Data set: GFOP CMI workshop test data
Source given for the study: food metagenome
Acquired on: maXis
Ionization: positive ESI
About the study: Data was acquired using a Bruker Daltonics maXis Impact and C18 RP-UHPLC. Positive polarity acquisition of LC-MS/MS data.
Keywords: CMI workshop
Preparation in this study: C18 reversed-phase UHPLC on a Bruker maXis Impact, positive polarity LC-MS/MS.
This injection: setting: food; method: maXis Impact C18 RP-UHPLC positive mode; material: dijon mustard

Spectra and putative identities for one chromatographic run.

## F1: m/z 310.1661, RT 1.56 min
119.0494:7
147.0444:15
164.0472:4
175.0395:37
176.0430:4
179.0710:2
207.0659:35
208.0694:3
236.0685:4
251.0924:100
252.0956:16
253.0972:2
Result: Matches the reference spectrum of Sinapine. Formula C16H24NO5, ion [M]+, structure COc1cc(C=CC(=O)OCC[N+](C)(C)C)cc(OC)c1O. Compound class: Phenylpropanoids and polyketides > Cinnamic acids and derivatives.

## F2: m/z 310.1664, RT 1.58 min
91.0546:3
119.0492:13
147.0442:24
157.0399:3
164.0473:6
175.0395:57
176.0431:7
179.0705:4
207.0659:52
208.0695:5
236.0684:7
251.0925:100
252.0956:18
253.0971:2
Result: C16H24NO5, seen as [M]+. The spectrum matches Sinapine, c1(C=CC(=O)OCC[N+](C)(C)C)cc(OC)c(O)c(OC)c1 (MSI level 2). Belongs to Phenylpropanoids and polyketides > Cinnamic acids and derivatives.

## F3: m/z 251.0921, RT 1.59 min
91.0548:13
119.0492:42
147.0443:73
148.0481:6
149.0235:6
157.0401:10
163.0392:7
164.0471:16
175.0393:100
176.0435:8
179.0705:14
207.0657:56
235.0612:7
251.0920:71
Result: Composition C13H15O5+; not identified further. Class: Cinnamic acids and derivatives.

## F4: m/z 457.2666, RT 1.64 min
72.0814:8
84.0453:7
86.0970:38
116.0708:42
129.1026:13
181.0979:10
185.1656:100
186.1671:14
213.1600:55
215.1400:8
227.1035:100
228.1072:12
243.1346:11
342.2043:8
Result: Likely formula C21H36N4O7 ([M+H]+, ion C21H37N4O7+).
Possible structures for C21H36N4O7 [M+H]+ (probability): 8% CC(C)CC(NC(=O)C(N)C(C)C)C(=O)NC(CCC(=O)O)C(=O)N1CCCC1C(=O)O (in silico); 5% CCC(C)C(NC(=O)C(N)C(C)C)C(=O)NC(CCC(=O)O)C(=O)N1CCCC1C(=O)O (in silico); 87% not listed

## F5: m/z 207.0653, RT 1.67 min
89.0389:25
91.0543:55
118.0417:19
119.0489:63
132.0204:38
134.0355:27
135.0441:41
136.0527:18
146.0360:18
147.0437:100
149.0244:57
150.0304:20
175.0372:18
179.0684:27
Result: Composition C11H11O4+; not identified further. Class: Cinnamic acids and derivatives.

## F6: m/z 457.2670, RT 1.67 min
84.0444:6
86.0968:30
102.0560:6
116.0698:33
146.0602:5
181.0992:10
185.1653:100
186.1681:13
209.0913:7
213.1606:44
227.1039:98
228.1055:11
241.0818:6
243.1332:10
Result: Likely formula C21H36N4O7 ([M+H]+, ion C21H37N4O7+).
Possible structures for C21H36N4O7 [M+H]+ (probability): 8% CC(C)CC(NC(=O)C(N)C(C)C)C(=O)NC(CCC(=O)O)C(=O)N1CCCC1C(=O)O (in silico); 5% CCC(C)C(NC(=O)C(N)C(C)C)C(=O)NC(CCC(=O)O)C(=O)N1CCCC1C(=O)O (in silico); 87% not listed

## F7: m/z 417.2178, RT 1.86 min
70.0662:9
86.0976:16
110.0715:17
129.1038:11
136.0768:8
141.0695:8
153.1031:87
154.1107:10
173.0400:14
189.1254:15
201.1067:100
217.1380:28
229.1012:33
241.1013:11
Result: Likely formula C18H32N4O5S ([M+H]+, ion C18H33N4O5S+).

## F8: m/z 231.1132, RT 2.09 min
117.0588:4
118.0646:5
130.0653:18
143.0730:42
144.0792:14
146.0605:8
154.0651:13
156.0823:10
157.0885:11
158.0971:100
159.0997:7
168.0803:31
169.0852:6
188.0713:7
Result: Level 2: Tetrahydroharman-3-carboxylic acid | C13H14N2O2 | [M+H]+ | CC1NC(C(=O)O)Cc2c1[nH]c1ccccc21. (Alkaloids and derivatives > Harmala alkaloids)

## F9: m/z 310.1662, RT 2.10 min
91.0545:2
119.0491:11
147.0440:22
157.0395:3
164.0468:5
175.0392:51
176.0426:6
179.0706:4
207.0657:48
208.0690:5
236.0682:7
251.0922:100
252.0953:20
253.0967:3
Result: [M]+ of Sinapine (C16H24NO5); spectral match. O(C)c1cc(C=CC(=O)OCC[N+](C)(C)C)cc(OC)c1O. Compound class: Cinnamic acids and derivatives.

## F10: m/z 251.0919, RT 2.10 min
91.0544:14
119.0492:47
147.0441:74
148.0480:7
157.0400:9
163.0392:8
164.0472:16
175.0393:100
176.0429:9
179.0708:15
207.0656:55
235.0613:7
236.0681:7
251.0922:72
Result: Composition C13H15O5+; not identified further. Class: Cinnamic acids and derivatives.

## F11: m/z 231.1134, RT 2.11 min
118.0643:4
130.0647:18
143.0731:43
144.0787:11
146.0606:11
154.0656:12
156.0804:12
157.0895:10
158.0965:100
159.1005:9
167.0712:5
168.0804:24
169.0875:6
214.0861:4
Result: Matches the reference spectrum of Tetrahydroharman-3-carboxylic acid. Formula C13H14N2O2, ion [M+H]+, structure c12ccccc1[nH]c1c2CC(C(=O)O)NC1C. (Harmala alkaloids)

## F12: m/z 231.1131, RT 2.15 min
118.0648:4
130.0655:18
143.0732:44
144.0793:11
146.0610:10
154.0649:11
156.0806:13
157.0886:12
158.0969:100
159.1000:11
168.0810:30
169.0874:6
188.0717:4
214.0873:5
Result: Level 2: Tetrahydroharman-3-carboxylic acid | C13H14N2O2 | [M+H]+ | CC1NC(C(=O)O)Cc2c1[nH]c1ccccc21. Compound class: Harmala alkaloids.
